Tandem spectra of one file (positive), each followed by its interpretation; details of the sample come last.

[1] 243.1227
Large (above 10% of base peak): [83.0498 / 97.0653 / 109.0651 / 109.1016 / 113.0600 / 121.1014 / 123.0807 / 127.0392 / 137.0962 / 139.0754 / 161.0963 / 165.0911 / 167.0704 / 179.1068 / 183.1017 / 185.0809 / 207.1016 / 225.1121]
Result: Ion formula C12H19O5+; adduct and structure open. RT = 262 s

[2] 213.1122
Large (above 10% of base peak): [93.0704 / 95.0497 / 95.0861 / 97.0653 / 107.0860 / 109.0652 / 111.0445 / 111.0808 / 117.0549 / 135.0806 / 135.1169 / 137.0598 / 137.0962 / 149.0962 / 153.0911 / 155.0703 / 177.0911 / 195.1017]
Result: Ion formula C11H17O4+; adduct and structure open. RT = 263 s

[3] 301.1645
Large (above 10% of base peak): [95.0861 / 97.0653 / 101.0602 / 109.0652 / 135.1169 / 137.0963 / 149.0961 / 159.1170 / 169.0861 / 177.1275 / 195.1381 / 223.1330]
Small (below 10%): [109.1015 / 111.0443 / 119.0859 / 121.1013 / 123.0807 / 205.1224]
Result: Ion formula C15H25O6+; adduct and structure open. RT = 267 s

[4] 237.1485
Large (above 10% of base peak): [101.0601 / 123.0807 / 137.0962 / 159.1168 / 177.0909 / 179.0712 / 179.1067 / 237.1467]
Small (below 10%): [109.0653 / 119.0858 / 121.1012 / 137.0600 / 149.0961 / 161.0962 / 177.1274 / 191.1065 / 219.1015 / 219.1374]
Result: Ion formula C14H21O3+; adduct and structure open. RT = 267 s

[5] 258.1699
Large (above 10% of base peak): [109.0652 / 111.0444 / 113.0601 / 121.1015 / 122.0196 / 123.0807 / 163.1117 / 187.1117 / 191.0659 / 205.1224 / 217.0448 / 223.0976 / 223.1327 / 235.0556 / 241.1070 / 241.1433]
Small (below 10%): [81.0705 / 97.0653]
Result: C13H24NO4+; most likely C13H20O4 as [M+NH4]+. No structure assigned. RT = 268 s

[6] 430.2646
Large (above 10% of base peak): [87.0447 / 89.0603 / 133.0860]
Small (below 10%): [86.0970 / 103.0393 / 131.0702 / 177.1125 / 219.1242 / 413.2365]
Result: C18H40NO10+; most likely C18H36O10 as [M+NH4]+. No structure assigned. RT = 271 s.
Ranked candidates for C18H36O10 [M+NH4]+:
CC(=O)OCCOCCOCCOCCOCCOCCOCCOCCO (in silico), p=19%
OCCOCCOCCOC=COCCOCCOCCOCCOCCO, p=4%
other, p=77%

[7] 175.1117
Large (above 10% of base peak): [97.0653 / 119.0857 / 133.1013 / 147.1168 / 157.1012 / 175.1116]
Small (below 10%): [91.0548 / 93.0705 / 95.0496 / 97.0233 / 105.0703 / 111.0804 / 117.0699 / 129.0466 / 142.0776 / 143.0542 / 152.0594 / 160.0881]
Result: Ion formula C12H15O+; adduct and structure open. RT = 272 s

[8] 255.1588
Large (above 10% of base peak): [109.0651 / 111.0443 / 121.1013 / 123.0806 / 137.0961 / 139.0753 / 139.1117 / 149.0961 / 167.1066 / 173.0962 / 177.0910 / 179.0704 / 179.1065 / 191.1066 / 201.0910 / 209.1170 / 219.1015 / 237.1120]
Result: C14H23O4+; most likely C14H22O4 as [M+H]+. No structure assigned. RT = 272 s

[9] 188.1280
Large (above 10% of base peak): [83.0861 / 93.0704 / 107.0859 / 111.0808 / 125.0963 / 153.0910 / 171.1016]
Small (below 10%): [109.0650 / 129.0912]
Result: Ion formula C9H18NO3+; adduct and structure open. Likely class: Lactones. RT = 273 s

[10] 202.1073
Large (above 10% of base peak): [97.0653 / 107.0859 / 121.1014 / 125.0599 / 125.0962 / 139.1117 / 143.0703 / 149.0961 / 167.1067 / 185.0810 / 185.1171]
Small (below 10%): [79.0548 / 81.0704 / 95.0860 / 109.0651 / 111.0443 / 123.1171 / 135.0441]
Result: C9H16NO4+; most likely C9H12O4 as [M+NH4]+. No structure assigned. RT = 274 s

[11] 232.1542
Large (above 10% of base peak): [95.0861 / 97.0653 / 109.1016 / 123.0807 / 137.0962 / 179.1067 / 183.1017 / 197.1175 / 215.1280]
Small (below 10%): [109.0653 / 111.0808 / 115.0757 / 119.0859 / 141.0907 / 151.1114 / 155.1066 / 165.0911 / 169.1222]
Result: Ion formula C11H22NO4+; adduct and structure open. Another ion of the same compound would help confirm this. RT = 275 s

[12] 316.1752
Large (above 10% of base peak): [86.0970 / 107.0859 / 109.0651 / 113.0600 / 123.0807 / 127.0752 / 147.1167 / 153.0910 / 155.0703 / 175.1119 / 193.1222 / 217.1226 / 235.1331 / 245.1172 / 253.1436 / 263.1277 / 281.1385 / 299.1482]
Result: Ion formula C15H26NO6+; adduct and structure open. RT = 275 s

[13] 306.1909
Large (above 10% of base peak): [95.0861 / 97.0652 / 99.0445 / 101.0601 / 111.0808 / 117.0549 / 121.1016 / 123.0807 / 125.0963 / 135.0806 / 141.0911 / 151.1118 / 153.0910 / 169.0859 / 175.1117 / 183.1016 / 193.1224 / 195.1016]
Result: C14H28NO6+; most likely C14H24O6 as [M+NH4]+. No structure assigned. RT = 276 s

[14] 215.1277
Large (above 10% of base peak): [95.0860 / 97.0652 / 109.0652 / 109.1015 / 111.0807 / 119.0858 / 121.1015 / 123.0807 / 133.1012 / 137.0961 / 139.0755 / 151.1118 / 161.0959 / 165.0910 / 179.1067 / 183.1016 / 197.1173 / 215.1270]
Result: Ion formula C11H19O4+; adduct and structure open. RT = 277 s

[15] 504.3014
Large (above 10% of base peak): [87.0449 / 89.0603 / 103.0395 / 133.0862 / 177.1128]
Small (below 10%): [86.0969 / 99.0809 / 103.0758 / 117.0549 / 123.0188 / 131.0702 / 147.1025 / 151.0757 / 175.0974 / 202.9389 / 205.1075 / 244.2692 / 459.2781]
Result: C21H46NO12+; most likely C21H42O12 as [M+NH4]+. No structure assigned. RT = 280 s.
Ranked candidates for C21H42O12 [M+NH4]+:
O=C(O)CCOCCOCCOCCOCCOCCOCCOCCOCCOCCO, p=15%
COC(=O)COCCOCCOCCOCCOCCOCCOCCOCCOCCO, p=7%
other, p=78%

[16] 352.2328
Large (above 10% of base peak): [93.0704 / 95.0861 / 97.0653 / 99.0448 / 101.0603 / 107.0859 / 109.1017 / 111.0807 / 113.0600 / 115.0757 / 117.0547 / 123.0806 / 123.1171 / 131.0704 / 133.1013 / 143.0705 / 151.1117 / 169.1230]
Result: C16H34NO7+; most likely C16H30O7 as [M+NH4]+. No structure assigned. RT = 285 s

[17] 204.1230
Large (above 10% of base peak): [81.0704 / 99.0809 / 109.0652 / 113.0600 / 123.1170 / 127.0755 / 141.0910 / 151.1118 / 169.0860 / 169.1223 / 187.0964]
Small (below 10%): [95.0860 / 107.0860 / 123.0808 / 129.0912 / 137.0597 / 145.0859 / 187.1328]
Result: C9H18NO4+; most likely C9H14O4 as [M+NH4]+. No structure assigned. RT = 289 s

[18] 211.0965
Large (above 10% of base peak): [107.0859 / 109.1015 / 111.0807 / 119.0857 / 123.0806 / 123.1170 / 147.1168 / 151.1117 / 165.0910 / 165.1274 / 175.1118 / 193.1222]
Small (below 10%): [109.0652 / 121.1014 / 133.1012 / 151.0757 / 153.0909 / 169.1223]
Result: Ion formula C11H15O4+; adduct and structure open. RT = 290 s

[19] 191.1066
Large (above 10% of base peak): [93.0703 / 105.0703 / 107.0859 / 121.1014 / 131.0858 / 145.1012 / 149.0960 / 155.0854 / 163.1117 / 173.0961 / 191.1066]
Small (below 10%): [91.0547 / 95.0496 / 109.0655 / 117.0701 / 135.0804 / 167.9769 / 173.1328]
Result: Ion formula C12H15O2+; adduct and structure open. RT = 293 s

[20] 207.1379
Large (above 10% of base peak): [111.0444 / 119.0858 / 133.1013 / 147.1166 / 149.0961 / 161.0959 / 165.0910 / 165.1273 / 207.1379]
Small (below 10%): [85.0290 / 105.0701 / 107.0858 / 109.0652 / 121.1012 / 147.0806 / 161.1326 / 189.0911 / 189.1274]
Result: Ion formula C13H19O2+; adduct and structure open. RT = 293 s

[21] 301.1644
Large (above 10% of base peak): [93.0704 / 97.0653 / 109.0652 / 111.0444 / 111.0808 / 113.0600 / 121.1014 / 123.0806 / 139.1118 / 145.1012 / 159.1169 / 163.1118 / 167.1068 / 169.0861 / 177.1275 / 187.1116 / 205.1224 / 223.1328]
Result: Ion formula C15H25O6+; adduct and structure open. RT = 296 s

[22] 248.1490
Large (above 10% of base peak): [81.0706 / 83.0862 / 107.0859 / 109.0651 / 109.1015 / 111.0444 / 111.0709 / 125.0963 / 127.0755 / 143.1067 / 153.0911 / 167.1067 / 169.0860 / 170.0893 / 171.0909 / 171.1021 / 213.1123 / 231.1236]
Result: Ion formula C11H22NO5+; adduct and structure open. RT = 297 s

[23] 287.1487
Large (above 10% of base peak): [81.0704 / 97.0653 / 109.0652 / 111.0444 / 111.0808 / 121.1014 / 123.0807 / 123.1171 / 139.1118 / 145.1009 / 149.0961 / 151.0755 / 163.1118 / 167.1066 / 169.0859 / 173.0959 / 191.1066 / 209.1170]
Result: C14H23O6+; most likely C14H22O6 as [M+H]+. No structure assigned. RT = 299 s

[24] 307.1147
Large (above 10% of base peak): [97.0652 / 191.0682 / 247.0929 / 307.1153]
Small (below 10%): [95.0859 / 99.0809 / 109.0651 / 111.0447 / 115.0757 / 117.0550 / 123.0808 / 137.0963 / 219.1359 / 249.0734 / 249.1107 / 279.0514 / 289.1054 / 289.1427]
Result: Ion formula C14H20NaO6+; adduct and structure open. Another ion of the same compound would help confirm this. RT = 300 s

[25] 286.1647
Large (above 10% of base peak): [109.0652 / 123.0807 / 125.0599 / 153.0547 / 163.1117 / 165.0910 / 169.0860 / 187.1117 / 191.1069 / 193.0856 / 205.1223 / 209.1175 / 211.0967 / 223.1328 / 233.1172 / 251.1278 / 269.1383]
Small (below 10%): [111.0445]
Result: C14H24NO5+; most likely C14H20O5 as [M+NH4]+. No structure assigned. RT = 300 s

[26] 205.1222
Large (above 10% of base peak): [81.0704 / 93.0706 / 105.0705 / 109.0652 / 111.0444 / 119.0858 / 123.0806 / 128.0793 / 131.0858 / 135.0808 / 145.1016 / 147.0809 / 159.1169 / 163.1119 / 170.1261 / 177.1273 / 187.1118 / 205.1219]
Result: Ion formula C13H17O2+; adduct and structure open. Possibly an in-source product of scan 25. RT = 303 s

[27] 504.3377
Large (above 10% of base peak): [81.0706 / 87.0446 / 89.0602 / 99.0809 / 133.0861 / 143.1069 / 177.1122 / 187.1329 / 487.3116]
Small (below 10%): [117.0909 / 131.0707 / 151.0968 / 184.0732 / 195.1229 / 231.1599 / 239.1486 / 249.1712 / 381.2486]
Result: C22H50NO11+; most likely C22H46O11 as [M+NH4]+. No structure assigned. Likely class: Organooxygen compounds. RT = 303 s

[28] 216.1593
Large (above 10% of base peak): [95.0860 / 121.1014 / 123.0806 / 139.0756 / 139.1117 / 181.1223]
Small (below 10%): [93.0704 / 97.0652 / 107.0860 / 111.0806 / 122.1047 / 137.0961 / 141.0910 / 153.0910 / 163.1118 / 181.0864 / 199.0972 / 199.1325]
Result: C11H22NO3+; most likely C11H18O3 as [M+NH4]+. No structure assigned. RT = 306 s

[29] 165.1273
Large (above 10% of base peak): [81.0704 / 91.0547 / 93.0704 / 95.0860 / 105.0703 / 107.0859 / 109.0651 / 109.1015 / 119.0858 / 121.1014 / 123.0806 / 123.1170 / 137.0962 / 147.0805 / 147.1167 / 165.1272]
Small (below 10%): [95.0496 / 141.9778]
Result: Ion formula C11H17O+; adduct and structure open. Likely class: Organooxygen compounds. RT = 307 s

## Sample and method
Acquired on: Q Exactive
This injection: run type: blank; method: IODA acquisition, positive mode
Title: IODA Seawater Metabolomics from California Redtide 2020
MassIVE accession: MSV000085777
